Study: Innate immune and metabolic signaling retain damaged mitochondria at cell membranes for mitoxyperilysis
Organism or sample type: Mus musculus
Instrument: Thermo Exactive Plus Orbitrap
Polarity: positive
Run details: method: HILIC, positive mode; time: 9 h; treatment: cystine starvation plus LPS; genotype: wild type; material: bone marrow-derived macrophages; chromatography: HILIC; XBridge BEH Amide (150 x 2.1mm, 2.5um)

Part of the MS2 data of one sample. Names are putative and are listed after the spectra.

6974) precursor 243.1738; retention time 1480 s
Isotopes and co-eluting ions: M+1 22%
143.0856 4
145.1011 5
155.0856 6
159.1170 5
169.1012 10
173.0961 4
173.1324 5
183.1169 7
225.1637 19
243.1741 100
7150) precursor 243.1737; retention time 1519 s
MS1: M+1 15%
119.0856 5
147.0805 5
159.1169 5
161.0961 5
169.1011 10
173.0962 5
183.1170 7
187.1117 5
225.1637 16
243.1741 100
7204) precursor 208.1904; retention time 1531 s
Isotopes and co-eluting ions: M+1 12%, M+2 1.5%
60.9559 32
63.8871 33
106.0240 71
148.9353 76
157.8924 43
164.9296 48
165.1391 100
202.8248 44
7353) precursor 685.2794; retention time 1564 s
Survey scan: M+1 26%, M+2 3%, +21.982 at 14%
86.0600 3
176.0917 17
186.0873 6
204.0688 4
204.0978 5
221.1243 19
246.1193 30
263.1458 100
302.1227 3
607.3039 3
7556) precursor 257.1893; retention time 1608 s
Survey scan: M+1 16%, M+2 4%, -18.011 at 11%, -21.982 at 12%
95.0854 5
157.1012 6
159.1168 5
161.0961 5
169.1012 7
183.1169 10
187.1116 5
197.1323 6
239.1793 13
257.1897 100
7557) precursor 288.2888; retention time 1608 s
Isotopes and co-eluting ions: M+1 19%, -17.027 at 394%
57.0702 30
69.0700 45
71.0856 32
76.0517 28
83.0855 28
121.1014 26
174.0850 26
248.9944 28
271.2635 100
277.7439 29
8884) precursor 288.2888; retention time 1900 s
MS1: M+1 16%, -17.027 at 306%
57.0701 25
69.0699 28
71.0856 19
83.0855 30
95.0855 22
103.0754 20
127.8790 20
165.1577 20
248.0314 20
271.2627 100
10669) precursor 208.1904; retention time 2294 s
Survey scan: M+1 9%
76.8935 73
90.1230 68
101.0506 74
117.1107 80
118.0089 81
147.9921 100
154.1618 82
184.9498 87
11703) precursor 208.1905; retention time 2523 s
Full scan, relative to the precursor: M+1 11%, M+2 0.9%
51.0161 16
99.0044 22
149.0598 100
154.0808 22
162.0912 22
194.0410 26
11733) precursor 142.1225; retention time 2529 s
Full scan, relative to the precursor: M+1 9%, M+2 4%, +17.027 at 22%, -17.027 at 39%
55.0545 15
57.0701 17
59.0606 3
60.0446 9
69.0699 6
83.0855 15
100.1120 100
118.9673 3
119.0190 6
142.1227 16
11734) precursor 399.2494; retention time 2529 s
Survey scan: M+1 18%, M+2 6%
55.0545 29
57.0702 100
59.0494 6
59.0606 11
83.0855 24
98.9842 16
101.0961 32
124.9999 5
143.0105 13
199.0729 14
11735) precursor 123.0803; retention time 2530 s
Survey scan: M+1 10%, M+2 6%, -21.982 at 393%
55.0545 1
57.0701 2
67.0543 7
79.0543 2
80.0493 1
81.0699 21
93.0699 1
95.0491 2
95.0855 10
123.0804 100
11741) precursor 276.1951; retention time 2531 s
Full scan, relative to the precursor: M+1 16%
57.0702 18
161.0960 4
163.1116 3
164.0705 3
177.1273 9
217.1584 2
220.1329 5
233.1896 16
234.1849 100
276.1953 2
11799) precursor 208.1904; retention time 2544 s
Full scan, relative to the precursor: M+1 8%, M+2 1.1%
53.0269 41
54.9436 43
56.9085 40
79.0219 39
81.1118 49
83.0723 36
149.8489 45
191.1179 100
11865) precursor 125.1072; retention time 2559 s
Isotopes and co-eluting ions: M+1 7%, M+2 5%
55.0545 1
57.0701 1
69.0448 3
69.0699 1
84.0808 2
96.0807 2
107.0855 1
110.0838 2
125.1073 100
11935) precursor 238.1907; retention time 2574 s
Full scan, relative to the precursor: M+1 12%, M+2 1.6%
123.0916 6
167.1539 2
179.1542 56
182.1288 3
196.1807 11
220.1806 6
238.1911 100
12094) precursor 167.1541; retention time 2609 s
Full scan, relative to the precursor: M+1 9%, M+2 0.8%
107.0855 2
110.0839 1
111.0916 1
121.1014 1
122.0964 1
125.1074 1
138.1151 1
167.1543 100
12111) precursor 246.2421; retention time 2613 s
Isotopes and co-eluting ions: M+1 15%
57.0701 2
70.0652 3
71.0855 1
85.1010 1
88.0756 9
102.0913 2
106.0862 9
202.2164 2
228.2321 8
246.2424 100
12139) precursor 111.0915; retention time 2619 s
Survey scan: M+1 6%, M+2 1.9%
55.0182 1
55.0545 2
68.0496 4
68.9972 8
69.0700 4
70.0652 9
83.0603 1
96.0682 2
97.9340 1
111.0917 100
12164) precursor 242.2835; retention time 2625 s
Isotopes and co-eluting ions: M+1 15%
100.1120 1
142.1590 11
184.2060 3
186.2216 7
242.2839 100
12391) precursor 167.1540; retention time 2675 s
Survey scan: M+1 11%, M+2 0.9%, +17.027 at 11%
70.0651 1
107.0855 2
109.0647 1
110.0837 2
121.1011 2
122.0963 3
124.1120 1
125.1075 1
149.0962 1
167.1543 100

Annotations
6974 (243.1738): Composition C17H23O+; not identified further.
Structure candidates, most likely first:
falcarindiol, C=CC(O)C#CC#CC(O)C=CCCCCCCC as [M+H-H2O]+ 6%
1,1,4a,6-tetramethyl-2,3,4,9a-tetrahydrofluoren-9-one, Cc1ccc2c(c1)C1(C)CCCC(C)(C)C1C2=O as [M+H]+ 5%
other 89%
Assigned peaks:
143.0856: C11H11+
145.1011: C11H13+ (C6H10O lost)
155.0856: C12H11+ (C5H12O lost)
159.1170: C12H15+ (C5H8O lost)
169.1012: C13H13+ (C4H10O lost)
173.0961: C12H13O+ (C5H10 lost)
173.1324: C13H17+ (C4H6O lost)
183.1169: C14H15+ (C3H8O lost)
225.1637: C17H21+ (H2O lost)
243.1741: precursor
7150 (243.1737): Composition C17H23O+; not identified further.
Structure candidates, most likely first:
falcarindiol, C=CC(O)C#CC#CC(O)C=CCCCCCCC as [M+H-H2O]+ 6%
1,1,4a,6-tetramethyl-2,3,4,9a-tetrahydrofluoren-9-one, Cc1ccc2c(c1)C1(C)CCCC(C)(C)C1C2=O as [M+H]+ 5%
other 89%
Assigned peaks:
119.0856: C9H11+
147.0805: C10H11O+ (C7H12 lost)
159.1169: C12H15+ (C5H8O lost)
161.0961: C11H13O+ (C6H10 lost)
169.1011: C13H13+ (C4H10O lost)
173.0962: C12H13O+ (C5H10 lost)
183.1170: C14H15+ (C3H8O lost)
187.1117: C13H15O+ (C4H8 lost)
225.1637: C17H21+ (H2O lost)
243.1741: precursor
7204 (208.1904): Unknown.
7353 (685.2794): Unassigned.
7556 (257.1893): Composition C18H25O+; not identified further. (p = 0.99).
Assigned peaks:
95.0854: C7H11+
157.1012: C12H13+
159.1168: C12H15+ (C6H10O lost)
161.0961: C11H13O+ (C7H12 lost)
169.1012: C13H13+ (C5H12O lost)
183.1169: C14H15+ (C4H10O lost)
187.1116: C13H15O+ (C5H10 lost)
197.1323: C15H17+ (C3H8O lost)
239.1793: C18H23+ (H2O lost)
257.1897: precursor
7557 (288.2888): Composition C17H38NO2+; not identified further.
Structure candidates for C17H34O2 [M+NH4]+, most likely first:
FA 17:0, CCCCCCCCCCCCCCCCC(=O)O 32%
other 68%
Assigned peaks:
57.0702: C4H9+
69.0700: C5H9+
71.0856: C5H11+
83.0855: C6H11+
121.1014: C9H13+
271.2635: C17H35O2+ (NH3 lost)
8884 (288.2888): Composition C17H38NO2+; not identified further. (p = 0.99).
Assigned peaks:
57.0701: C4H9+
69.0699: C5H9+
71.0856: C5H11+
83.0855: C6H11+
95.0855: C7H11+
103.0754: C5H11O2+
271.2627: C17H35O2+ (NH3 lost)
10669 (208.1904): Unknown.
11703 (208.1905): Unassigned.
11733 (142.1225): Composition C8H16NO+; not identified further.
Assigned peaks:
55.0545: C4H7+ (C4H9NO lost)
57.0701: C4H9+ (C4H7NO lost)
60.0446: C2H6NO+ (C6H10 lost)
69.0699: C5H9+ (C3H7NO lost)
83.0855: C6H11+ (C2H5NO lost)
100.1120: C6H14N+ (C2H2O lost)
142.1227: precursor
11734 (399.2494): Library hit: Tri(butoxyethyl)phosphate; C18H39O7P; [M+H]+; C(COCCCC)OP(=O)(OCCOCCCC)OCCOCCCC. No standard was run, so an isomer is possible. Compound class: Organic acids and derivatives > Organic phosphoric acids and derivatives.
Assigned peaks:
55.0545: C4H7+
57.0702: C4H9+ (*CCCC)
59.0494: C3H7O+
83.0855: C6H11+
98.9842: H4O4P+
101.0961: C6H13O+ (*CCOCCCC)
124.9999: C2H6O4P+
143.0105: C2H8O5P+
199.0729: C6H16O5P+
11735 (123.0803): C8H11O+; most likely C8H10O as [M+H]+. No structure assigned. Likely class: Phenols. (p = 0.96).
Structure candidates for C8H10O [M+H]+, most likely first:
3,4-Xylenol, Cc1ccc(O)cc1C 6%
2-Methylbenzyl alcohol, Cc1ccccc1CO 4%
2,4-dimethylphenol, Cc1ccc(O)c(C)c1 4%
4-Ethylphenol, CCc1ccc(O)cc1 4%
2,6-Xylenol, Cc1cccc(C)c1O 4%
other 78%
Assigned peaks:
55.0545: C4H7+ (C4H4O lost)
57.0701: C4H9+ (C4H2O lost)
67.0543: C5H7+ (C3H4O lost)
79.0543: C6H7+ (C2H4O lost)
81.0699: C6H9+ (C2H2O lost)
93.0699: C7H9+ (CH2O lost)
95.0491: C6H7O+ (C2H4 lost)
95.0855: C7H11+ (CO lost)
123.0804: precursor
11741 (276.1951): Composition C17H26NO2+; not identified further.
Assigned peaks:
57.0702: C4H9+
177.1273: C12H17O+ (C5H9NO lost)
220.1329: C13H18NO2+ (C4H8 lost)
233.1896: C16H25O+ (HNCO lost)
234.1849: C15H24NO+ (C2H2O lost)
276.1953: precursor
11799 (208.1904): Unassigned.
11865 (125.1072): Composition C7H13N2+; not identified further.
Assigned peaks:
55.0545: C4H7+ (C3H6N2 lost)
57.0701: C4H9+ (C3H4N2 lost)
69.0448: C3H5N2+ (C4H8 lost)
69.0699: C5H9+ (C2H4N2 lost)
84.0808: C5H10N+ (C2H3N lost)
96.0807: C6H10N+ (CH3N lost)
125.1073: precursor
11935 (238.1907): C13H24N3O+; most likely C13H23N3O as [M+H]+. No structure assigned.
Assigned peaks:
123.0916: C7H11N2+
167.1539: C10H19N2+ (C3H5NO lost)
179.1542: C11H19N2+ (C2H5NO lost)
182.1288: C9H16N3O+ (C4H8 lost)
196.1807: C11H22N3+ (C2H2O lost)
220.1806: C13H22N3+ (H2O lost)
238.1911: precursor
12094 (167.1541): Composition C10H19N2+; not identified further.
Assigned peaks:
107.0855: C8H11+ (C2H8N2 lost)
111.0916: C6H11N2+ (C4H8 lost)
121.1014: C9H13+ (CH6N2 lost)
122.0964: C8H12N+ (C2H7N lost)
125.1074: C7H13N2+ (C3H6 lost)
167.1543: precursor
12111 (246.2421): Composition C14H32NO2+; not identified further. (p = 1.00).
Assigned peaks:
57.0701: C4H9+
71.0855: C5H11+
85.1010: C6H13+
202.2164: C12H28NO+ (C2H4O lost)
228.2321: C14H30NO+ (H2O lost)
246.2424: precursor
12139 (111.0915): Composition C6H11N2+; not identified further. (p = 0.97).
Assigned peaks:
55.0545: C4H7+ (C2H4N2 lost)
68.0496: C4H6N+ (C2H5N lost)
69.0700: C5H9+ (CH2N2 lost)
70.0652: C4H8N+ (C2H3N lost)
83.0603: C4H7N2+ (C2H4 lost)
111.0917: precursor
12164 (242.2835): [M]+ of C16H36N: Tetrabutylammonium, CCCC[N+](CCCC)(CCCC)CCCC. Likely class: Organonitrogen compounds. (p = 0.96).
Structure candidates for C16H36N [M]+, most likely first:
Tetrabutylammonium, CCCC[N+](CCCC)(CCCC)CCCC 96%
other 4%
Assigned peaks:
100.1120: C6H14N+
142.1590: C9H20N+
184.2060: C12H26N+ (C4H10 lost)
186.2216: C12H28N+ (C4H8 lost)
242.2839: precursor
12391 (167.1540): Composition C10H19N2+; not identified further. (p = 0.95).
Assigned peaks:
70.0651: C4H8N+ (C6H11N lost)
107.0855: C8H11+ (C2H8N2 lost)
121.1011: C9H13+ (CH6N2 lost)
122.0963: C8H12N+ (C2H7N lost)
124.1120: C8H14N+ (C2H5N lost)
125.1075: C7H13N2+ (C3H6 lost)
167.1543: precursor
